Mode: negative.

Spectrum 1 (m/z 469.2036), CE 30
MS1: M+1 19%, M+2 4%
strong (>30%): 145.0980 [C6H13N2O2-] 217.1191 [C9H17N2O4-] 307.1509 [C12H23N2O7-] 469.2034 [C18H33N2O12- precursor]
medium (5-30%): 101.0242 [C4H5O3-] 124.0401 [C6H6NO2-] 126.0557 [C6H8NO2-] 187.1085 [C8H15N2O3-] 229.1191 [C10H17N2O4-] 241.1192 [C11H17N2O4-] 247.1296 [C10H19N2O5-] 253.1190 [C12H17N2O4-] 289.1402 [C12H21N2O6-] 379.1717 [C15H27N2O9- (loss of C3H6O3)]
Result: C18H33N2O12-; most likely C18H34N2O12 as [M-H]-. No structure assigned. Retention 0.7 min.
Structure candidates for C18H34N2O12 [M-H]-, most likely first: NC(CCCCNCC(=O)C(O)C(OC1OC(CO)C(O)C(O)C1O)C(O)CO)C(=O)O (0.13); NC(CCCCNCC1(O)OCC(O)C(OC2OC(CO)C(O)C(O)C2O)C1O)C(=O)O (0.07); O=C(O)C(CCCCNCC(=O)C(O)C(O)C(O)CO)NCC(=O)C(O)C(O)C(O)CO (0.06); none of these (0.74)

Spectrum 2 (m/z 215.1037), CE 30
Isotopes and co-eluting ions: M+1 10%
strong (>30%): 114.0559 [C5H8NO2-] 171.0773 [C7H11N2O3- (loss of C2H4O)] 215.1036 [C9H15N2O4- precursor]
medium (5-30%): 111.0452 [C6H7O2-] 114.0918 [C6H12NO-] 125.0243 [C6H5O3- (loss of C3H10N2O)] 126.0559 [C6H8NO2- (loss of C3H7NO2)] 198.0407
weak (<5%): 59.0137 [C2H3O2-] 84.0451 [C4H6NO-] 96.0458 [C5H6NO-] 154.0515 [C7H8NO3- (loss of C2H7NO)] 172.0621 [C7H10NO4- (loss of C2H5N)] 172.0798
Result: C9H15N2O4-; most likely C9H16N2O4 as [M-H]-. No structure assigned. Retention 1.3 min.
Structure candidates for C9H16N2O4 [M-H]-, most likely first: H-thr-pro-oh, CC(O)C(N)C(=O)N1CCCC1C(=O)O (0.21); prolylthreonine, CC(O)C(NC(=O)C1CCCN1)C(=O)O (0.10); none of these (0.69)

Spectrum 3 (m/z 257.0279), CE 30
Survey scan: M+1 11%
strong (>30%): 117.0192 [C4H5O4-]
medium (5-30%): 73.0294 [C3H5O2-] 257.0282 [C8H10NaO8- precursor]
weak (<5%): 99.0088 156.9992
Result: C8H10NaO8-; most likely C8H12O8 as [M+Na-2H]-. No structure assigned. This ion alone may not settle the call. Retention 0.9 min.

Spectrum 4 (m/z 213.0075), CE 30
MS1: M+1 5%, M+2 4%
strong (>30%): 80.9650 [HO3S-] 213.0072 [C5H9O7S- precursor]
medium (5-30%): 101.0242 [C4H5O3-] 131.0347 [C5H7O4- (loss of H2O3S)]
weak (<5%): 57.0345 79.9579 194.9965
Result: The ion is C5H9O7S-. Retention 0.8 min.

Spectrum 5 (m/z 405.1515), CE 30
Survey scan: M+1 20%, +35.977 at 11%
strong (>30%): 202.0720 [C8H12NO5-]
medium (5-30%): 59.0139 [C2H3O2-] 71.0137 [C3H3O2-] 96.9599 115.0036 [C4H3O4-] 117.0194 [C4H5O4-] 127.0515 [C5H7N2O2-] 128.0353 [C5H6NO3-] 169.0984 [C8H13N2O2-] 199.0729 [C8H11N2O4-] 285.1097 [C12H17N2O6-] 405.1543 [C16H25N2O10- precursor]
weak (<5%): 84.0453 [C4H6NO-] 132.0300 [C4H6NO4-]
Result: The ion is C16H25N2O10-. This ion alone may not settle the call. Retention 0.9 min.

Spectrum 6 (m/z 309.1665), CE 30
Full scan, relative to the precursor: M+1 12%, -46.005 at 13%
strong (>30%): 59.0138 [C2H3O2-] 71.0138 [C3H3O2-] 89.0244 [C3H5O3-] 173.1295 [C8H17N2O2-]
medium (5-30%): 72.9492 119.0348 [C4H7O4-] 154.1603 [C10H20N-] 185.1295 [C9H17N2O2-] 221.0621 263.1613 [C11H23N2O5- (loss of CH2O2)]
Result: The ion is C12H25N2O7-. Class: Organooxygen compounds. Retention 0.7 min.

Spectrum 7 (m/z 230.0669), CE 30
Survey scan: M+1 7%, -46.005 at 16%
strong (>30%): 124.0403 [C6H6NO2-] 128.0352 [C5H6NO3-] 168.0301 [C7H6NO4- (loss of C2H6O2)]
medium (5-30%): 109.0168 [C5H3NO2-•] 114.0559 [C5H8NO2-] 142.0510 [C6H8NO3- (loss of C3H4O3)] 168.0668 [C8H10NO3- (loss of CH2O3)] 170.0457 [C7H8NO4- (loss of C2H4O2)] 186.0773 [C8H12NO4- (loss of CO2)] 187.1089 200.0566 [C8H10NO5- (loss of CH2O)] 212.0206 212.0572 [C9H10NO5- (loss of H2O)] 230.0669 [C9H12NO6- precursor]
Result: The ion is C9H12NO6-. Retention 1.3 min.

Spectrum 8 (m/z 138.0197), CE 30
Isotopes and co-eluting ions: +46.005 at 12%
strong (>30%): 94.0296 [C5H4NO- (loss of CO2)]
medium (5-30%): 57.0379 64.9273 115.1184 134.9519
Result: C6H4NO3-; most likely C6H5NO3 as [M-H]-. No structure assigned. Retention 0.9 min.
Structure candidates for C6H5NO3 [M-H]-, most likely first: 6-hydroxynicotinate, O=C(O)c1ccc(=O)[nH]c1 (0.36); 2-oxo-1H-pyridine-3-carboxylic acid, O=C(O)c1ccc[nH]c1=O (0.06); none of these (0.58)

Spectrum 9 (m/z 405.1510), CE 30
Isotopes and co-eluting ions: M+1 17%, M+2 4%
strong (>30%): 202.0719 [C8H12NO5-]
weak (<5%): 59.0138 84.0453 127.0511 140.0715 156.0665 203.0754
Result: The ion is C16H25N2O10-. Retention 1.3 min.

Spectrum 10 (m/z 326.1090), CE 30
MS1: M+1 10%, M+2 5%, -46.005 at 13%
strong (>30%): 104.0352 [C3H6NO3-] 146.0458 [C5H8NO4-]
medium (5-30%): 59.0138 [C2H3O2-] 71.0136 [C3H3O2-] 72.9930 [C2HO3-] 74.0247 [C2H4NO2-] 89.0244 [C3H5O3-] 101.0243 [C4H5O3-] 102.0558 [C4H8NO2-] 105.0385 128.0351 [C5H6NO3-] 131.0349 [C5H7O4-] 131.0823 145.0619
Result: The ion is C11H20NO10-. This ion alone may not settle the call. Retention 0.8 min.

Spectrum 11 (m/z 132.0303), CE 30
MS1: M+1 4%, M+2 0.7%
strong (>30%): 88.0403 [C3H6NO2- (loss of CO2)] 115.0034 [C4H3O4- (loss of NH3)] 132.0301 [C4H6NO4- precursor]
medium (5-30%): 71.0137 [C3H3O2- (loss of CH3NO2)] 81.9124 114.0193 [C4H4NO3- (loss of H2O)]
weak (<5%): 84.9155
Result: The ion is C4H6NO4-. Retention 0.8 min.

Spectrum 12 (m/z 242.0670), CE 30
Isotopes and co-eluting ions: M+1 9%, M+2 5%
strong (>30%): 59.0138 [C2H3O2-] 114.0559 [C5H8NO2-] 128.0352 [C5H6NO3-] 138.0560 [C7H8NO2-] 150.0558 [C8H8NO2- (loss of C2H4O4)] 198.0768 [C9H12NO4- (loss of CO2)]
medium (5-30%): 71.0138 [C3H3O2-] 89.0243 [C3H5O3-] 108.0454 [C6H6NO-] 110.0247 [C5H4NO2-] 115.0397 [C5H7O3-] 125.0243 [C6H5O3-] 170.0827 [C8H12NO3- (loss of C2O3)] 242.0652 [C10H12NO6- precursor]
Result: The ion is C10H12NO6-. Retention 1.3 min.

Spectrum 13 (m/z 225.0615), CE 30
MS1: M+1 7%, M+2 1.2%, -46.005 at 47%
strong (>30%): 105.0191 [C3H5O4-] 129.0191 [C5H5O4- (loss of C2H8O4)] 225.0615 [C7H13O8- precursor]
medium (5-30%): 59.0138 [C2H3O2-] 71.0138 [C3H3O2-] 75.0086 [C2H3O3-] 80.9651 87.0086 [C3H3O3-] 89.0243 [C3H5O3-] 99.0086 [C4H3O3-] 101.0242 [C4H5O3-] 119.0347 [C4H7O4-] 159.0296 [C6H7O5- (loss of CH6O3)] 207.0509 [C7H11O7- (loss of H2O)]
Result: The ion is C7H13O8-. Retention 0.8 min.

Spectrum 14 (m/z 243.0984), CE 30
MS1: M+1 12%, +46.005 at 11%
strong (>30%): 114.0558 [C5H8NO2-]
medium (5-30%): 110.0245 [C5H4NO2-] 128.0351 [C5H6NO3-] 153.0302 [C6H5N2O3- (loss of C4H10O2)] 199.1089 [C9H15N2O3- (loss of CO2)] 200.0561 [C8H10NO5- (loss of C2H5N)] 225.0882 [C10H13N2O4- (loss of H2O)] 243.0988 [C10H15N2O5- precursor]
weak (<5%): 82.0296 100.0401 115.0593 140.0352 152.0353 [C7H6NO3- (loss of C3H9NO2)] 181.0980 [C9H13N2O2- (loss of CH2O3)]
Result: The ion is C10H15N2O5-. Class: Carboxylic acids and derivatives. Retention 1.3 min.

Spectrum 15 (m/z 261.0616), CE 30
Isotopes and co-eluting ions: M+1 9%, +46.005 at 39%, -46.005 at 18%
strong (>30%): 153.0192 [C7H5O4-] 171.0294 [C7H7O5- (loss of C3H6O3)] 261.0602 [C10H13O8- precursor]
medium (5-30%): 74.0247 80.9650 85.0294 [C4H5O2-] 99.0087 [C4H3O3-] 101.0243 [C4H5O3-] 128.0351 129.0389 130.0871 141.0191 [C6H5O4-] 173.0454 [C7H9O5- (loss of C3H4O3)] 183.0296 [C8H7O5- (loss of C2H6O3)]
Result: The ion is C10H13O8-. Retention 0.9 min.

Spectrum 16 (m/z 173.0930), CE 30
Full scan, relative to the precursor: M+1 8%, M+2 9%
strong (>30%): 116.0716 [C5H10NO2- (loss of C2H3NO)] 129.1033 [C6H13N2O- (loss of CO2)] 173.0932 [C7H13N2O3- precursor]
medium (5-30%): 73.0406 [C2H5N2O-] 111.0450 [C6H7O2- (loss of CH6N2O)] 128.9645 129.0557 [C6H9O3- (loss of CH4N2)] 130.1070 131.0829 [C5H11N2O2- (loss of C2H2O)]
weak (<5%): 59.0137 [C2H3O2-] 100.0768 [C5H10NO- (loss of C2H3NO2)] 115.1477 116.0067
Result: The ion is C7H13N2O3-. Class: Carboxylic acids and derivatives. Retention 1.5 min.

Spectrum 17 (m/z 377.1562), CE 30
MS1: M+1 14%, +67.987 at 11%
strong (>30%): 114.0558 [C5H8NO2-] 171.0773 [C7H11N2O3-] 215.1038 [C9H15N2O4-] 377.1562 [C15H25N2O9- precursor]
medium (5-30%): 101.0243 [C4H5O3-] 128.0351 [C5H6NO3-] 172.0611 [C7H10NO4-] 287.1237 [C12H19N2O6- (loss of C3H6O3)]
weak (<5%): 153.0668 169.1648 190.7709 200.0918 225.0894 288.2267
Result: C15H25N2O9-; most likely C15H26N2O9 as [M-H]-. No structure assigned. Retention 1.4 min.
Structure candidates for C15H26N2O9 [M-H]-, most likely first: CC(O)C(NC(=O)C1CCCN1CC(=O)C(O)C(O)C(O)CO)C(=O)O (in silico) (0.10); CC(O)C(NCC(=O)C(O)C(O)C(O)CO)C(=O)N1CCCC1C(=O)O (in silico) (0.04); none of these (0.86)

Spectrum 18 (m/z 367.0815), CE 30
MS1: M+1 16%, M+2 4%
strong (>30%): 80.9651 [HO3S-] 367.0816 [C12H19N2O9S- precursor]
medium (5-30%): 146.0458 [C5H8NO4-] 165.0668 [C8H9N2O2-] 177.0668 [C9H9N2O2-] 195.0773 [C9H11N2O3-] 277.0496 [C9H13N2O6S- (loss of C3H6O3)]
weak (<5%): 59.0138 [C2H3O2-] 71.0136 [C3H3O2-] 89.0243 [C3H5O3-] 128.0353 [C5H6NO3-] 187.0188 [C6H7N2O3S-] 194.9970 [C5H7O6S-] 285.1082 [C12H17N2O6- (loss of H2O3S)]
Result: Formula only (level 4): C12H20N2O9S, [M-H]-. Retention 0.9 min.

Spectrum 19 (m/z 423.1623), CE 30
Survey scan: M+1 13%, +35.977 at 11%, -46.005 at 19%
strong (>30%): 202.0721 [C8H12NO5-]
medium (5-30%): 133.0144 [C4H5O5-]
weak (<5%): 59.0137 84.0454 [C4H6NO-] 115.0034 117.0194 128.0352 140.0713 156.0664 203.0751
Result: Tentative composition C16H27N2O11-. Retention 0.9 min.

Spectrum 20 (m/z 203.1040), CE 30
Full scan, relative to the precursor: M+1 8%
strong (>30%): 145.0617 [C5H9N2O3- (loss of C3H6O)] 146.0457 [C5H8NO4- (loss of C3H7N)] 159.1137 [C7H15N2O2- (loss of CO2)] 203.1037 [C8H15N2O4- precursor]
medium (5-30%): 74.0246 [C2H4NO2-] 87.0562 [C3H7N2O-] 88.0404 [C3H6NO2-] 102.0559 [C4H8NO2-] 127.0511 [C5H7N2O2- (loss of C3H8O2)] 128.0351 [C5H6NO3- (loss of C3H9NO)] 141.0668 [C6H9N2O2- (loss of C2H6O2)] 168.0277 185.0574 185.0927 [C8H13N2O3- (loss of H2O)]
Result: C8H15N2O4-; most likely C8H16N2O4 as [M-H]-. No structure assigned. Retention 0.8 min.
Structure candidates for C8H16N2O4 [M-H]-, most likely first: CML - carboxymethyl lysine, NC(CCCCNCC(=O)O)C(=O)O (0.17); none of these (0.83)

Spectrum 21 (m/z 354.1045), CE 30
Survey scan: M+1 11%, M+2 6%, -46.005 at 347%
strong (>30%): 133.0140 [C4H5O5-] 133.0504 [C5H9O4-] 202.0720 [C8H12NO5-]
medium (5-30%): 59.0139 [C2H3O2-] 68.0636 71.0137 [C3H3O2-] 87.0085 [C3H3O3-] 89.0243 [C3H5O3-] 96.9600 114.0559 [C5H8NO2-] 115.0033 [C4H3O4-] 128.0352 [C5H6NO3-] 131.0826 151.0258
Result: The ion is C12H20NO11-. This ion alone may not settle the call. Retention 0.9 min.

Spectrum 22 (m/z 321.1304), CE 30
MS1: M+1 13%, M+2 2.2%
strong (>30%): 123.0562 [C6H7N2O-] 213.0880 [C9H13N2O4-] 321.1301 [C12H21N2O8- precursor]
medium (5-30%): 165.0668 [C8H9N2O2-] 177.0668 [C9H9N2O2-]
weak (<5%): 59.0139 95.0614 109.0406 111.0563 124.0597 135.0563 [C7H7N2O-] 153.0667 195.0773 214.0914
Result: Tentative composition C12H21N2O8-. Retention 0.7 min.
Structure candidates for C12H22N2O8 [M-H]-, most likely first: CC(=O)NC1C(O)C(O)C(CO)OC1C(N)(C(=O)O)C(C)O (0.16); CC(C)(NC(=O)CNCC(=O)C(O)C(O)C(O)CO)C(=O)O (in silico) (0.04); none of these (0.80)

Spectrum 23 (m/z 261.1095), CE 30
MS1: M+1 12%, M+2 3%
strong (>30%): 104.0351 [C3H6NO3-] 118.0508 [C4H8NO3-] 123.0562 [C6H7N2O-] 153.0668 [C7H9N2O2-] 261.1089 [C10H17N2O6- precursor]
medium (5-30%): 72.0089 [C2H2NO2-] 74.0247 [C2H4NO2-] 96.9599 109.0405 [C5H5N2O-] 111.0562 [C5H7N2O-] 135.0565 [C7H7N2O-] 171.0774 [C7H11N2O3- (loss of C3H6O3)] 173.9661 213.0875 [C9H13N2O4- (loss of CH4O2)]
Result: Tentative composition C10H17N2O6-. Retention 0.8 min.

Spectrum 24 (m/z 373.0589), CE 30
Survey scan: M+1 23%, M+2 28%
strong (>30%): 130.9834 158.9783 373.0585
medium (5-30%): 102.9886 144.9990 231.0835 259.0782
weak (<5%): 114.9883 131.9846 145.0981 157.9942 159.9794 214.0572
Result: Not annotated. Retention 0.7 min.

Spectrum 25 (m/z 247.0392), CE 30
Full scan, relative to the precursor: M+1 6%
strong (>30%): 80.9651 [HO3S-] 247.0400 [C8H11N2O5S- precursor]
medium (5-30%): 125.0241 [C6H5O3-] 128.0352 [C5H6NO3-] 185.0580
weak (<5%): 59.0138 79.9572 96.9697 113.0242 118.0508 141.0667 146.0462 [C5H8NO4-] 180.0673 187.0248
Result: The ion is C8H11N2O5S-. Retention 0.9 min.

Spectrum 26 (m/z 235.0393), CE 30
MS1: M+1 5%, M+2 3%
strong (>30%): 235.0393 [C7H11N2O5S- precursor]
medium (5-30%): 80.9651 [HO3S-] 175.0181 [C5H7N2O3S- (loss of C2H4O2)]
weak (<5%): 79.9571 81.0457 [C4H5N2-] 93.0457 107.0614 135.0563 [C7H7N2O- (loss of H4O4S)] 137.0718 153.0669 [C7H9N2O2- (loss of H2O3S)] 217.0287 [C7H9N2O4S- (loss of H2O)]
Result: The ion is C7H11N2O5S-. Retention 0.8 min.

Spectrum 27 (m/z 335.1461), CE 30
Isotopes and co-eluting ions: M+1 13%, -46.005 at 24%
strong (>30%): 215.1038 [C9H15N2O4-] 335.1461 [C13H23N2O8- precursor]
medium (5-30%): 74.0247 [C2H4NO2-] 80.9650 114.0924 [C6H12NO-] 129.1034 [C6H13N2O-] 141.1029 [C7H13N2O-] 158.0819 [C7H12NO3-] 173.0929 [C7H13N2O3-] 245.1142 [C10H17N2O5- (loss of C3H6O3)] 317.1346 [C13H21N2O7- (loss of H2O)]
weak (<5%): 69.0262 82.9607 117.0191 [C4H5O4-]
Result: The ion is C13H23N2O8-. Retention 1.4 min.

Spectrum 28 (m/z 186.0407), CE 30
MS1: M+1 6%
strong (>30%): 142.0507 [C6H8NO3- (loss of CO2)] 186.0406 [C7H8NO5- precursor]
weak (<5%): 72.9929 85.0294 114.0560 142.0869 143.0547
Result: C7H8NO5-; most likely C7H9NO5 as [M-H]-. No structure assigned. Retention 1.3 min.
Structure candidates for C7H9NO5 [M-H]-, most likely first: 6-oxopiperidine-2,4-dicarboxylic acid, O=C1CC(C(=O)O)CC(C(=O)O)N1 (0.18); 6-oxopiperidine-2,3-dicarboxylic acid, O=C1CCC(C(=O)O)C(C(=O)O)N1 (0.07); O=C(O)C(=O)C1CNC(C(=O)O)C1 (in silico) (0.04); none of these (0.71)

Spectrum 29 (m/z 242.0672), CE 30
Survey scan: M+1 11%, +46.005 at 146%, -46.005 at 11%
strong (>30%): 114.0558 [C5H8NO2-] 128.0351 [C5H6NO3-] 242.0656 [C10H12NO6- precursor]
medium (5-30%): 59.0137 [C2H3O2-] 84.0454 [C4H6NO-] 110.0250 [C5H4NO2-] 113.0244 [C5H5O3-] 115.0399 [C5H7O3-] 138.0558 [C7H8NO2-] 150.0559 [C8H8NO2- (loss of C2H4O4)] 153.0305 180.0659 [C9H10NO3- (loss of CH2O3)] 198.0771 [C9H12NO4- (loss of CO2)] 224.0554 [C10H10NO5- (loss of H2O)]
Result: Tentative composition C10H12NO6-. Class: Carboxylic acids and derivatives. Retention 0.9 min.

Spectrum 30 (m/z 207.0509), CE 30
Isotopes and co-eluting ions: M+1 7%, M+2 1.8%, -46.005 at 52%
strong (>30%): 71.0138 [C3H3O2-] 72.9931 [C2HO3-] 73.0294 [C3H5O2-] 80.9651 85.0294 [C4H5O2-] 113.0243 [C5H5O3- (loss of C2H6O4)] 131.0348 [C5H7O4- (loss of C2H4O3)] 189.0404 [C7H9O6- (loss of H2O)] 207.0511 [C7H11O7- precursor]
medium (5-30%): 83.0138 [C4H3O2-] 87.0087 [C3H3O3-] 101.0243 [C4H5O3-] 129.0193 [C5H5O4- (loss of C2H6O3)] 145.0505 [C6H9O4- (loss of CH2O3)]
Result: The ion is C7H11O7-. Retention 0.8 min.

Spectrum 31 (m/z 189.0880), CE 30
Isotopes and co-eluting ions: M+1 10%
strong (>30%): 146.0822 [C6H12NO3- (loss of HNCO)]
medium (5-30%): 100.0767 [C5H10NO- (loss of C2H3NO3)] 172.0612 [C7H10NO4- (loss of NH3)] 189.0884 [C7H13N2O4- precursor]
weak (<5%): 128.0715 147.0855
Result: C7H13N2O4-; most likely C7H14N2O4 as [M-H]-. No structure assigned. Retention 1.5 min.

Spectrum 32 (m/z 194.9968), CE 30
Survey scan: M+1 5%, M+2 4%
strong (>30%): 80.9650 [HO3S-] 194.9966 [C5H7O6S- precursor]
Result: C5H7O6S-; most likely C5H8O6S as [M-H]-. No structure assigned. Retention 0.9 min.
Structure candidates for C5H8O6S [M-H]-, most likely first: O=C(O)C(=O)CCCS(=O)(=O)O (in silico) (0.07); 2-oxo-4-sulfopentanoic acid, CC(CC(=O)C(=O)O)S(=O)(=O)O (0.05); COC(=O)C(=O)CCS(=O)(=O)O (in silico) (0.03); none of these (0.85)

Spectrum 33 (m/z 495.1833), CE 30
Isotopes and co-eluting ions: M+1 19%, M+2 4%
strong (>30%): 59.0138 [C2H3O2-] 89.0243 [C3H5O3-] 101.0242 [C4H5O3-] 119.0347 [C4H7O4-] 220.0824 [C8H14NO6-]
medium (5-30%): 71.0137 [C3H3O2-] 83.0136 [C4H3O2-] 100.0401 [C4H6NO2-] 142.0507 [C6H8NO3-] 154.0509 [C7H8NO3-] 184.0625 202.0722 [C8H12NO5-] 345.1313 [C14H21N2O8-]
weak (<5%): 405.1510 [C16H25N2O10- (loss of C3H6O3)]
Result: The ion is C19H31N2O13-. Retention 1.4 min.

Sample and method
Instrument: Thermo Scientific Q Exactive Plus
